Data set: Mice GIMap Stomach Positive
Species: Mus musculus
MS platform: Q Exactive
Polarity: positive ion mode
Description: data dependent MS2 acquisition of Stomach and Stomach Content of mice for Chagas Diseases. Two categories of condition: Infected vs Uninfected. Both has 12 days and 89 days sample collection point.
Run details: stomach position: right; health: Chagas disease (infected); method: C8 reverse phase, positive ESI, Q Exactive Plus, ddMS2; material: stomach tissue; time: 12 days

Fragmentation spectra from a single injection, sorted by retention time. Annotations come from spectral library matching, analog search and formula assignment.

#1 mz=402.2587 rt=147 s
56.0497   9.2 "C3H6N+" | 69.0698   11.8 "C5H9+" | 70.0651   7.9 "C4H8N+" | 72.0806   6.9 "C4H10N+" | 84.0442   55.0 "C4H6NO+" | 86.0962   100.0 "C5H12N+" | 96.0442   3.3 | 98.0598   46.8 "C5H8NO+" | 101.0597   3.7 | 112.1118   3.0 | 116.0703   34.3 "C5H10NO2+" | 120.0806   2.7 | 124.1117   3.3 | 129.0655   24.5 "C5H9N2O2+" | 141.0657   2.3 | 143.0811   10.0 "C6H11N2O2+" | 146.1172   39.6 "C7H16NO2+" | 152.1066   10.4 "C9H14NO+" | 184.1328   36.6 "C10H18NO2+" | 197.1281   16.3 "C10H17N2O2+" | 211.1436   76.5 "C11H19N2O2+ loss of C8H17NO4" | 225.1231   6.0 "C11H17N2O3+ loss of C8H19NO3" | 229.1541   95.8 "C11H21N2O3+ loss of C8H15NO3" | 239.1384   58.6 "C12H19N2O3+ loss of C7H17NO3" | 257.1488   34.5 "C12H21N2O4+ loss of C7H15NO2" | 259.2011   3.5 | 271.2008   2.7 | 384.2480   13.6 "C19H34N3O5+ loss of H2O"
Assignment: Ion C19H36N3O6+, likely [M+H]+ of C19H35N3O6; structure open. Class: Polypeptides.

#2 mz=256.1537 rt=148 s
57.0699   2.6 | 60.0445   9.1 "C2H6NO+ loss of C11H16O3" | 67.0542   4.7 "C5H7+ loss of C8H15NO4" | 69.0699   2.9 | 81.0698   4.0 | 88.0755   2.1 | 91.0540   4.2 "C7H7+ loss of C6H15NO4" | 93.0696   2.2 | 95.0487   2.0 | 95.0854   3.2 | 109.0646   44.8 "C7H9O+ loss of C6H13NO3" | 109.1010   17.4 "C8H13+ loss of C5H9NO4" | 119.0851   3.6 | 136.1117   9.7 "C9H14N+ loss of C4H8O4" | 137.0231   3.9 | 137.0959   52.1 "C9H13O+ loss of C4H9NO3" | 138.0263   3.5 | 154.1223   100.0 "C9H16NO+ loss of C4H6O3" | 178.1223   3.6 | 182.0678   3.4 | 196.1329   63.8 "C11H18NO2+ loss of C2H4O2" | 200.0786   9.6 | 214.1428   2.5 | 228.0730   4.4
Assignment: Ion formula C13H22NO4+; adduct and structure open.

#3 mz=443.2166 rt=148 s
70.0650   2.3 | 72.0807   9.3 "C4H10N+" | 86.0963   2.7 | 89.0383   7.4 "C7H5+" | 117.0332   24.6 "C8H5O+" | 118.0366   6.7 | 137.0594   7.3 "C8H9O2+" | 145.0281   63.8 "C9H5O2+" | 146.0314   20.5 | 147.0338   8.2 | 149.0594   8.9 "C9H9O2+" | 150.0628   2.3 | 177.0542   100.0 "C10H9O3+" | 178.0576   34.6 | 179.0592   19.4 | 186.0547   3.3 | 250.1435   7.8 "C14H20NO3+ loss of C10H11NO3" | 265.1541   7.7 "C14H21N2O3+ loss of C10H10O3" | 266.1576   10.5 | 267.1699   28.1 "C14H23N2O3+ loss of C10H8O3" | 293.1459   2.6 | 443.2123   9.8 "C24H31N2O6+ (precursor)"
Assignment: Ion formula C24H31N2O6+; adduct and structure open. Class: Cinnamic acids and derivatives.

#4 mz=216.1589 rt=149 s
55.0544   6.8 "C4H7+ loss of C7H15NO3" | 57.0700   5.9 "C4H9+ loss of C7H13NO3" | 62.0599   4.6 "C2H8NO+ loss of C9H14O2" | 67.0542   11.7 "C5H7+ loss of C6H15NO3" | 69.0699   32.2 "C5H9+ loss of C6H13NO3" | 72.0805   5.1 "C4H10N+ loss of C7H12O3" | 79.0540   6.3 "C6H7+ loss of C5H15NO3" | 81.0696   5.5 "C6H9+ loss of C5H13NO3" | 83.0851   5.6 "C6H11+ loss of C5H11NO3" | 84.0443   15.4 "C4H6NO+ loss of C7H16O2" | 84.0807   2.8 | 86.0598   2.2 | 91.0541   7.6 "C7H7+ loss of C4H15NO3" | 93.0696   11.4 "C7H9+ loss of C4H13NO3" | 95.0852   9.3 "C7H11+ loss of C4H11NO3" | 97.0645   10.4 "C6H9O+ loss of C5H13NO2" | 100.0756   2.6 | 107.0853   12.6 "C8H11+ loss of C3H11NO3" | 109.1009   2.8 | 110.0597   2.2 | 111.0803   4.8 "C7H11O+ loss of C4H11NO2" | 114.0910   2.0 | 135.1165   27.0 "C10H15+ loss of CH7NO3" | 152.1428   15.8 "C10H18N+ loss of CH2O2 + H2O" | 153.1270   12.1 "C10H17O+ loss of CH5NO2" | 163.1114   2.2 | 170.0809   72.7 | 170.1533   8.1 "C10H20NO+ loss of CH2O2" | 180.1376   11.7 "C11H18NO+ loss of 2 H2O" | 198.1114   2.4 | 198.1485   100.0 "C11H20NO2+ loss of H2O" | 199.0452   9.5 | 216.1599   2.7 "C11H22NO3+ (precursor)"
Assignment: Ion C11H22NO3+, likely [M+H]+ of C11H21NO3; structure open.

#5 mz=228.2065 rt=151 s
55.0181   3.6 | 55.0543   12.9 "C4H7+ loss of C8H19N3O" | 57.0700   14.9 "C4H9+ loss of C8H17N3O" | 67.0542   13.8 "C5H7+ loss of C7H19N3O" | 69.0698   13.7 "C5H9+ loss of C7H17N3O" | 70.0651   5.5 "C4H8N+ loss of C8H18N2O" | 71.0855   4.2 "C5H11+ loss of C7H15N3O" | 72.0807   100.0 "C4H10N+ loss of C8H16N2O" | 79.0542   4.8 "C6H7+ loss of C6H19N3O" | 81.0697   20.3 "C6H9+ loss of C6H17N3O" | 83.0855   4.4 "C6H11+ loss of C6H15N3O" | 84.0443   3.1 | 86.0963   12.1 "C5H12N+ loss of C7H14N2O" | 91.0543   4.5 "C7H7+ loss of C5H19N3O" | 93.0696   3.4 | 95.0855   14.9 "C7H11+ loss of C5H15N3O" | 105.0699   9.3 "C8H9+ loss of C4H17N3O" | 112.0220   4.1 | 114.0548   3.1 | 119.0853   4.6 "C9H11+ loss of C3H15N3O" | 123.1168   4.5 "C9H15+ loss of C3H11N3O" | 147.1167   13.2 | 156.1381   24.2 "C9H18NO+ loss of C3H8N2" | 165.1273   10.9 | 167.0724   3.1 | 168.1022   3.4 | 175.1475   5.1 | 182.0600   5.2 | 182.0968   4.7 | 182.1174   12.7 | 182.1537   13.1 "C11H20NO+ loss of CH6N2" | 183.1130   5.4 | 183.1487   49.8 "C10H19N2O+ loss of C2H7N" | 210.1136   4.1 | 210.1495   10.0 | 210.1844   3.2
Assignment: Ion formula C12H26N3O+; adduct and structure open.

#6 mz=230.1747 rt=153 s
55.0545   8.5 "C4H7+ loss of C8H17NO3" | 57.0336   2.1 | 57.0701   5.1 "C4H9+ loss of C8H15NO3" | 67.0543   14.6 "C5H7+ loss of C7H17NO3" | 68.0576   4.4 | 69.0699   16.1 "C5H9+ loss of C7H15NO3" | 71.0490   2.5 | 72.0807   4.1 "C4H10N+ loss of C8H14O3" | 79.0541   4.3 "C6H7+ loss of C6H17NO3" | 81.0697   14.6 "C6H9+ loss of C6H15NO3" | 83.0854   17.0 "C6H11+ loss of C6H13NO3" | 86.0598   3.1 | 86.0964   3.3 | 91.0539   2.4 | 93.0698   10.7 "C7H9+ loss of C5H15NO3" | 95.0853   5.7 "C7H11+ loss of C5H13NO3" | 97.0645   5.3 "C6H9O+ loss of C6H15NO2" | 97.1011   2.2 | 100.0755   4.4 "C5H10NO+ loss of C7H14O2" | 107.0854   8.3 "C8H11+ loss of C4H13NO3" | 109.1011   6.5 "C8H13+ loss of C4H11NO3" | 110.1042   6.1 | 111.0803   4.9 "C7H11O+ loss of C5H13NO2" | 114.0911   3.5 | 121.1009   4.2 "C9H13+ loss of C3H11NO3" | 135.1163   2.1 | 149.1322   20.3 "C11H17+ loss of CH7NO3" | 159.1168   3.2 | 166.1588   17.5 "C11H20N+ loss of CH2O2 + H2O" | 167.1428   8.5 "C11H19O+ loss of CH5NO2" | 184.1696   5.9 "C11H22NO+ loss of CH2O2" | 194.1537   13.1 "C12H20NO+ loss of 2 H2O" | 212.1642   100.0 "C12H22NO2+ loss of H2O"
Assignment: Ion C12H24NO3+, likely [M+H]+ of C12H23NO3; structure open. Class: Fatty Acyls.
Chance of each structure for C12H23NO3 [M+H]+: 12-amino-12-oxododecanoic acid, NC(=O)CCCCCCCCCCC(=O)O (in silico) (0.21); none of these (0.79)

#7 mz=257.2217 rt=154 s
55.0545   9.0 "C4H7+" | 57.0701   5.3 "C4H9+" | 67.0543   9.1 "C5H7+ loss of C9H22N2O2" | 69.0699   13.7 "C5H9+ loss of C9H20N2O2" | 71.0855   3.4 | 79.0542   5.0 "C6H7+ loss of C8H22N2O2" | 81.0698   14.6 "C6H9+ loss of C8H20N2O2" | 83.0854   8.6 "C6H11+ loss of C8H18N2O2" | 91.0541   2.5 | 93.0698   7.0 "C7H9+ loss of C7H20N2O2" | 95.0854   19.3 "C7H11+ loss of C7H18N2O2" | 97.0649   3.1 | 97.1011   6.7 "C7H13+ loss of C7H16N2O2" | 100.0756   2.0 | 105.0697   2.8 | 107.0854   5.3 "C8H11+ loss of C6H18N2O2" | 109.1010   5.9 "C8H13+ loss of C6H16N2O2" | 111.0804   2.0 | 117.0699   2.1 | 119.0852   2.5 | 121.1011   9.0 "C9H13+ loss of C5H16N2O2" | 124.1119   3.0 | 131.0854   4.3 "C10H11+ loss of C4H18N2O2" | 135.1167   4.5 "C10H15+ loss of C4H14N2O2" | 138.1276   4.0 | 145.1008   4.1 | 152.1432   2.6 | 169.1037   2.8 | 177.1634   6.7 "C13H21+ loss of CH8N2O2" | 194.1902   14.3 "C13H24N+ loss of CH5NO2" | 195.1743   2.6 | 212.2005   3.1 | 222.1850   8.1 "C14H24NO+ loss of H2O + NH3" | 240.1955   100.0 "C14H26NO2+ loss of NH3" | 257.2219   15.4 "C14H29N2O2+ (precursor)"
Assignment: Ion C14H29N2O2+, likely [M+H]+ of C14H28N2O2; structure open. Class: Fatty Acyls.
Chance of each structure: tetradecanediamide, NC(=O)CCCCCCCCCCCCC(N)=O as [M+H]+ (0.44); 13-cyanotridecanoic acid, N#CCCCCCCCCCCCCC(=O)O as [M+NH4]+ (0.07); none of these (0.49)

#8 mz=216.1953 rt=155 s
55.0545   69.6 "C4H7+ loss of C8H19NO2" | 57.0701   32.2 "C4H9+ loss of C8H17NO2" | 62.0601   13.5 "C2H8NO+ loss of C10H18O" | 67.0543   27.7 "C5H7+ loss of C7H19NO2" | 69.0699   68.3 "C5H9+ loss of C7H17NO2" | 71.0855   15.4 "C5H11+ loss of C7H15NO2" | 72.0807   18.9 "C4H10N+ loss of C8H16O2" | 79.0540   13.4 "C6H7+ loss of C6H19NO2" | 81.0698   45.3 "C6H9+ loss of C6H17NO2" | 83.0490   7.8 "C5H7O+ loss of C7H19NO" | 83.0854   72.3 "C6H11+ loss of C6H15NO2" | 84.0443   9.3 "C4H6NO+ loss of C8H20O" | 86.0599   10.3 "C4H8NO+ loss of C8H18O" | 86.0964   23.6 "C5H12N+ loss of C7H14O2" | 93.0698   30.0 "C7H9+ loss of C5H17NO2" | 95.0854   37.1 "C7H11+ loss of C5H15NO2" | 97.0648   23.9 "C6H9O+ loss of C6H17NO" | 97.1011   44.8 "C7H13+ loss of C5H13NO2" | 100.0755   9.1 "C5H10NO+ loss of C7H16O" | 107.0854   33.0 "C8H11+ loss of C4H15NO2" | 109.1011   15.9 "C8H13+ loss of C4H13NO2" | 111.0804   16.9 "C7H11O+ loss of C5H15NO" | 114.0912   11.2 "C6H12NO+ loss of C6H14O" | 121.1010   33.3 "C9H13+ loss of C3H13NO2" | 123.1169   8.0 "C9H15+ loss of C3H11NO2" | 125.0963   18.1 | 132.1019   7.7 "C6H14NO2+ loss of C6H12" | 135.1171   12.0 "C10H15+ loss of C2H11NO2" | 163.1479   100.0 "C12H19+ loss of 2 H2O + NH3" | 170.0809   35.5 | 170.1900   17.3 "C11H24N+ loss of CH2O2" | 181.1585   53.4 "C12H21O+ loss of H2O + NH3" | 198.1487   20.3 | 198.1854   32.4 "C12H24NO+ loss of H2O" | 199.1701   8.1 | 216.1959   17.9 "C12H26NO2+ (precursor)"
Assignment: Ion formula C12H26NO2+; adduct and structure open.

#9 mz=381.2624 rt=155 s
55.0181   6.1 "C3H3O+" | 55.0545   56.5 "C4H7+" | 67.0543   14.4 "C5H7+" | 69.0699   35.4 "C5H9+" | 70.0651   5.3 | 71.0855   11.3 "C5H11+" | 72.0807   5.6 | 79.0541   13.4 "C6H7+" | 81.0697   13.7 "C6H9+" | 83.0854   100.0 "C6H11+" | 91.0540   23.3 "C7H7+" | 93.0697   18.4 "C7H9+" | 95.0490   11.9 "C6H7O+" | 95.0854   13.2 "C7H11+" | 97.0646   5.3 "C6H9O+" | 105.0697   13.0 "C8H9+" | 107.0854   6.7 "C8H11+" | 111.0802   27.1 "C7H11O+" | 117.0697   12.8 "C9H9+" | 119.0853   16.3 "C9H11+" | 129.0697   5.9 "C10H9+" | 129.0908   5.7 "C7H13O2+" | 131.0853   10.4 "C10H11+" | 133.1009   6.4 "C10H13+" | 139.0752   5.3 "C8H11O2+" | 143.0855   5.0 "C11H11+" | 157.0857   19.1 "C8H13O3+" | 173.1322   7.8 "C13H17+" | 175.0963   28.5 "C8H15O4+" | 189.1636   9.2 "C14H21+ loss of C8H16O5" | 191.1427   6.1 "C13H19O+ loss of C9H18O4" | 209.1169   34.9 "C12H17O3+ loss of C10H20O2" | 327.2311   11.8 "C22H31O2+ loss of 3 H2O" | 345.2416   43.9 "C22H33O3+ loss of 2 H2O" | 363.2508   13.2 | 363.2939   11.5
Assignment: Ion formula C22H37O5+; adduct and structure open. Class: Fatty Acyls.

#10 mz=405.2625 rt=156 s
55.0545   8.8 "C4H7+" | 67.0542   9.1 "C5H7+" | 81.0697   15.4 "C6H9+" | 93.0698   16.4 "C7H9+" | 95.0854   12.8 "C7H11+" | 97.0647   47.3 "C6H9O+" | 105.0697   16.5 "C8H9+" | 107.0853   12.5 "C8H11+" | 119.0853   17.8 "C9H11+" | 121.0645   13.0 "C8H9O+" | 121.1010   10.6 "C9H13+" | 123.0803   8.2 "C8H11O+" | 131.0852   10.0 "C10H11+" | 133.1009   11.4 "C10H13+" | 143.0853   10.9 "C11H11+" | 145.1009   16.3 "C11H13+" | 155.0852   8.4 "C12H11+" | 157.1009   12.4 "C12H13+" | 159.1164   9.6 "C12H15+" | 169.1007   11.0 "C13H13+" | 171.1165   9.8 "C13H15+" | 175.1115   8.0 "C12H15O+" | 183.1166   15.9 "C14H15+" | 185.1320   9.6 "C14H17+" | 197.1322   8.8 "C15H17+" | 209.1322   30.4 "C16H17+ loss of C8H20O5" | 213.1271   9.7 "C15H17O+ loss of C9H20O4" | 227.1425   14.4 "C16H19O+ loss of C8H18O4" | 241.1582   17.2 "C17H21O+ loss of C7H16O4" | 253.1583   20.3 | 268.1816   21.4 "C19H24O+•" | 333.2203   29.7 "C24H29O+ loss of H8O4" | 351.2312   53.2 "C24H31O2+ loss of 3 H2O" | 369.2415   100.0 "C24H33O3+ loss of 2 H2O" | 387.2521   41.6 "C24H35O4+ loss of H2O" | 405.2636   95.0 "C24H37O5+ (precursor)"
Assignment: Ion C24H37O5+, likely [M+H]+ of C24H36O5; structure open. Class: Steroids and steroid derivatives.
Chance of each structure for C24H36O5 [M+H]+: 12alpha-hydroxy-3,7-diketocholanic acid, CC(CCC(=O)O)C1CCC2C3C(=O)CC4CC(=O)CCC4(C)C3CC(O)C12C (0.15); 3alpha,12alpha-Dihydroxy-6-oxo-5beta-chol-7-en-24-oic Acid, CC(CCC(=O)O)C1CCC2C3=CC(=O)C4CC(O)CCC4(C)C3CC(O)C21C (0.09); 6,7-diketolithocholic acid, CC(CCC(=O)O)C1CCC2C3C(=O)C(=O)C4CC(O)CCC4(C)C3CCC12C (0.04); 3alpha-Hydroxy-1,7-dioxo-5beta-cholan-24-oic Acid, CC(CCC(=O)O)C1CCC2C3C(=O)CC4CC(O)CC(=O)C4(C)C3CCC12C (0.04); 2beta,3beta-Dihydroxy-6-oxo-5alpha-chol-7-en-24-oic acid, CC(CCC(=O)O)C1CCC2C3=CC(=O)C4CC(O)C(O)CC4(C)C3CCC21C (0.03); none of these (0.65)

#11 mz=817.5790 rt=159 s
67.0542   11.5 "C5H7+" | 70.0650   11.6 | 79.0541   8.4 "C6H7+" | 81.0697   22.0 "C6H9+" | 84.0806   8.6 | 86.0962   6.8 | 91.0540   12.4 "C7H7+" | 93.0697   16.5 "C7H9+" | 95.0853   18.5 "C7H11+" | 105.0696   27.7 "C8H9+" | 107.0852   17.6 "C8H11+" | 109.1009   11.5 "C8H13+" | 117.0695   7.2 "C9H9+" | 119.0852   16.7 "C9H11+" | 121.1009   13.2 "C9H13+" | 131.0852   13.8 "C10H11+" | 133.1009   20.8 "C10H13+" | 135.1164   14.4 "C10H15+" | 143.0852   6.0 "C11H11+" | 145.1008   18.4 "C11H13+" | 147.1164   19.8 "C11H15+" | 149.1321   7.4 | 157.1008   8.3 "C12H13+" | 159.1164   41.7 "C12H15+" | 161.1320   15.9 "C12H17+" | 171.1164   5.8 "C13H15+" | 173.1320   13.1 "C13H17+" | 175.1477   5.6 | 185.1321   8.6 "C14H17+" | 199.1477   11.1 "C15H19+" | 213.1632   10.3 "C16H21+" | 319.2411   6.1 "C24H31+" | 337.2516   18.2 "C24H33O+" | 355.2621   100.0 "C24H35O2+" | 373.2726   81.6 "C24H37O3+" | 391.2831   20.7
Assignment: Level 2: cholic acid | C24H40O5 | [2M+H]+ | CC(CCC(=O)O)C1CCC2C3C(O)CC4CC(O)CCC4(C)C3CC(O)C12C A positional isomer or stereoisomer could give the same spectrum. Belongs to Lipids and lipid-like molecules / Steroids and steroid derivatives.

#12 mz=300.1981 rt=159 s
55.0545   19.4 "C4H7+" | 57.0701   7.1 "C4H9+" | 67.0543   35.6 "C5H7+" | 69.0699   29.8 "C5H9+" | 70.0651   9.4 "C4H8N+" | 79.0541   69.3 "C6H7+" | 81.0698   45.3 "C6H9+" | 83.0490   14.6 "C5H7O+" | 83.0854   9.4 "C6H11+" | 85.1011   6.0 "C6H13+" | 91.0541   22.0 "C7H7+" | 93.0698   91.7 "C7H9+" | 95.0854   29.2 "C7H11+" | 97.0646   7.3 "C6H9O+" | 105.0697   13.2 "C8H9+ loss of C8H21NO2S" | 107.0853   50.1 "C8H11+ loss of C8H19NO2S" | 109.1010   11.0 "C8H13+ loss of C8H17NO2S" | 119.0852   9.7 "C9H11+ loss of C7H19NO2S" | 121.0645   13.1 "C8H9O+ loss of C8H21NOS" | 121.1010   37.4 "C9H13+ loss of C7H17NO2S" | 123.1166   12.1 "C9H15+ loss of C7H15NO2S" | 125.0596   6.5 "C7H9O2+ loss of C9H21NS" | 131.0854   9.6 "C10H11+ loss of C6H19NO2S" | 135.0802   11.8 "C9H11O+ loss of C7H19NOS" | 139.0752   13.1 "C8H11O2+ loss of C8H19NS" | 145.1008   6.4 "C11H13+ loss of C5H17NO2S" | 149.0960   8.4 "C10H13O+ loss of C6H17NOS" | 153.0907   7.0 "C9H13O2+ loss of C7H17NS" | 161.1323   11.7 "C12H17+ loss of C4H13NO2S" | 163.1478   100.0 "C12H19+ loss of C4H11NO2S" | 177.1634   6.1 "C13H21+ loss of C3H9NO2S" | 187.1480   15.6 "C14H19+ loss of C2H11NO2S" | 205.1583   16.2 "C14H21O+ loss of C2H9NOS" | 223.1695   13.9 "C14H23O2+ loss of C2H7NS" | 283.1721   74.0 "C16H27O2S+ loss of NH3" | 300.2024   29.8
Assignment: Ion formula C16H30NO2S+; adduct and structure open.

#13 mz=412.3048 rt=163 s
55.0544   2.8 | 60.0809   12.1 "C3H10N+" | 67.0543   7.9 "C5H7+" | 69.0699   4.2 "C5H9+" | 79.0541   4.5 "C6H7+" | 81.0698   8.1 "C6H9+" | 85.0283   100.0 "C4H5O2+" | 93.0698   5.9 "C7H9+" | 95.0854   6.0 "C7H11+" | 107.0854   2.5 | 109.1009   3.1 | 121.1010   4.4 "C9H13+" | 135.1166   2.2 | 144.1014   3.8 | 145.0495   2.8 | 412.3050   79.2 "C23H42NO5+ (precursor)"
Assignment: Lipid: CAR 16:2;O (C23H41NO5, [M+H]+). The places of the oxygens and of any double bond are not determined.

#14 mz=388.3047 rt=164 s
60.0809   10.1 "C3H10N+" | 69.0699   2.9 | 85.0282   100.0 "C4H5O2+" | 103.0388   2.3 | 144.1016   3.1 | 145.0492   3.4 | 388.3047   66.6 "C21H42NO5+ (precursor)"
Assignment: Lipid: CAR 14:0;O (C21H41NO5, [M+H]+). Only the carbons, unsaturation and extra oxygens of the chain are known.

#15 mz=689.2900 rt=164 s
56.0498   3.0 | 58.9952   17.4 "C2H3S+" | 70.0651   13.1 "C4H8N+" | 72.0807   5.0 "C4H10N+" | 84.0443   6.2 "C4H6NO+" | 84.0807   11.9 "C5H10N+" | 86.0963   9.8 "C5H12N+" | 86.9897   3.0 | 105.0004   2.7 | 110.0712   4.4 "C5H8N3+" | 120.0805   6.4 "C8H10N+" | 126.0215   3.0 | 129.1022   5.2 "C6H13N2O+" | 136.0757   2.8 | 146.0600   8.1 | 177.0114   13.1 "C8H5N2OS+" | 192.0651   4.2 "C10H10NO3+" | 193.9726   13.1 "C4HFNO7+" | 234.9990   66.9 | 281.0045   100.0
Assignment: Formula only (level 4): ion C23H50FN4O16S+; adduct uncertain.

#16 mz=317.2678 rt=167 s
55.0545   79.2 "C4H7+" | 57.0701   36.0 "C4H9+" | 60.0446   97.3 | 67.0542   87.2 "C5H7+" | 69.0699   65.9 "C5H9+" | 71.0855   24.3 "C5H11+" | 79.0542   45.5 "C6H7+" | 81.0698   100.0 "C6H9+" | 83.0854   45.8 "C6H11+" | 91.0540   65.8 "C7H7+" | 93.0697   52.0 "C7H9+" | 95.0490   23.2 "C6H7O+" | 95.0854   65.4 "C7H11+" | 97.1010   48.6 "C7H13+" | 105.0697   58.9 "C8H9+" | 107.0490   23.0 "C7H7O+" | 107.0853   29.7 "C8H11+" | 109.1010   42.8 "C8H13+" | 117.0696   43.5 "C9H9+" | 119.0854   46.0 "C9H11+ loss of C9H26O4" | 121.0646   37.1 "C8H9O+ loss of C10H28O3" | 121.1008   30.6 "C9H13+ loss of C9H24O4" | 129.0696   32.2 | 131.0854   47.0 "C10H11+ loss of C8H26O4" | 133.0645   24.0 | 133.1010   30.9 "C10H13+ loss of C8H24O4" | 143.0853   27.3 | 145.1010   28.2 "C11H13+ loss of C7H24O4" | 147.0800   24.7 | 155.0851   22.1 | 159.0800   23.7 | 169.1008   29.1 | 215.1426   35.8 | 263.2353   22.1 | 281.1898   30.0 | 299.2003   79.5
Assignment: Ion C18H37O4+, likely [M+H]+ of C18H36O4; structure open. Class: Fatty Acyls.
Chance of each structure for C18H36O4 [M+H]+: 9,10-Dihydroxystearic acid, CCCCCCCCC(O)C(O)CCCCCCCC(=O)O (0.09); 9,18-dihydroxyoctadecanoic acid, O=C(O)CCCCCCCC(O)CCCCCCCCCO (0.07); 10,18-dihydroxyoctadecanoic acid, O=C(O)CCCCCCCCC(O)CCCCCCCCO (0.05); 11,18-dihydroxyoctadecanoic acid, O=C(O)CCCCCCCCCC(O)CCCCCCCO (0.05); 12,18-dihydroxyoctadecanoate, O=C(O)CCCCCCCCCCC(O)CCCCCCO (0.03); none of these (0.71)

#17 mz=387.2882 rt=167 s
55.0545   15.4 "C4H7+" | 67.0542   16.7 "C5H7+" | 79.0541   13.4 "C6H7+" | 81.0698   35.5 "C6H9+" | 91.0541   13.3 "C7H7+" | 93.0697   26.4 "C7H9+" | 95.0854   28.5 "C7H11+" | 105.0697   33.9 "C8H9+" | 107.0853   27.7 "C8H11+" | 109.1010   19.1 "C8H13+" | 115.0751   20.1 "C6H11O2+" | 119.0853   30.5 "C9H11+" | 121.1009   22.4 "C9H13+" | 131.0853   15.1 "C10H11+" | 133.1009   30.3 "C10H13+" | 135.1166   21.4 "C10H15+" | 145.1009   21.7 "C11H13+" | 147.1165   32.6 "C11H15+" | 149.1322   11.6 "C11H17+" | 157.1009   10.7 "C12H13+" | 159.1165   42.1 "C12H15+" | 161.1321   30.4 "C12H17+" | 171.1165   10.1 "C13H15+" | 173.1322   19.6 "C13H17+" | 175.1478   9.8 "C13H19+" | 177.1269   10.0 "C12H17O+" | 185.1321   12.7 "C14H17+" | 187.1477   9.4 "C14H19+" | 199.1477   13.7 "C15H19+ loss of C10H20O3" | 213.1633   13.7 "C16H21+ loss of C9H18O3" | 319.2411   9.2 "C24H31+ loss of CH8O3" | 337.2519   24.8 "C24H33O+ loss of CH6O2" | 355.2624   11.6 "C24H35O2+ loss of CH4O" | 357.2777   10.3 "C24H37O2+ loss of CH2O" | 369.2779   100.0 "C25H37O2+ loss of H2O" | 387.2891   34.5 "C25H39O3+ (precursor)"
Assignment: Ion formula C25H39O3+; adduct and structure open. Class: Steroids and steroid derivatives.

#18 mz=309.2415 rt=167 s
55.0181   15.4 "C3H3O+" | 55.0545   48.1 "C4H7+" | 57.0701   18.7 "C4H9+" | 67.0543   88.0 "C5H7+" | 69.0699   38.4 "C5H9+" | 71.0855   41.7 "C5H11+" | 79.0542   50.8 "C6H7+" | 81.0334   16.4 "C5H5O+" | 81.0698   81.1 "C6H9+" | 83.0855   24.1 "C6H11+" | 85.1011   17.6 "C6H13+" | 91.0541   35.0 "C7H7+" | 93.0698   53.7 "C7H9+" | 95.0490   27.6 "C6H7O+" | 95.0854   59.8 "C7H11+" | 97.1011   24.4 "C7H13+" | 99.0804   24.8 "C6H11O+" | 105.0697   28.6 "C8H9+" | 107.0853   41.7 "C8H11+" | 109.1010   30.8 "C8H13+" | 119.0855   25.1 "C9H11+ loss of C10H22O3" | 121.1010   26.0 "C9H13+ loss of C10H20O3" | 123.0437   14.9 "C7H7O2+ loss of C12H26O" | 123.0801   18.2 "C8H11O+ loss of C11H22O2" | 125.0958   17.2 "C8H13O+ loss of C11H20O2" | 133.1010   18.8 "C10H13+ loss of C9H20O3" | 135.1167   22.7 "C10H15+ loss of C9H18O3" | 145.1011   19.1 "C11H13+ loss of C8H20O3" | 147.1167   15.8 "C11H15+ loss of C8H18O3" | 151.1116   27.0 "C10H15O+ loss of C9H18O2" | 161.1320   17.7 "C12H17+ loss of C7H16O3" | 165.1271   15.6 "C11H17O+ loss of C8H16O2" | 259.2055   14.9 "C18H27O+ loss of CH6O2" | 277.2158   100.0 "C18H29O2+ loss of CH4O" | 291.1952   36.4 | 309.2455   31.0 "C19H33O3+ (precursor)"
Assignment: Ion formula C19H33O3+; adduct and structure open. Class: Fatty Acyls.
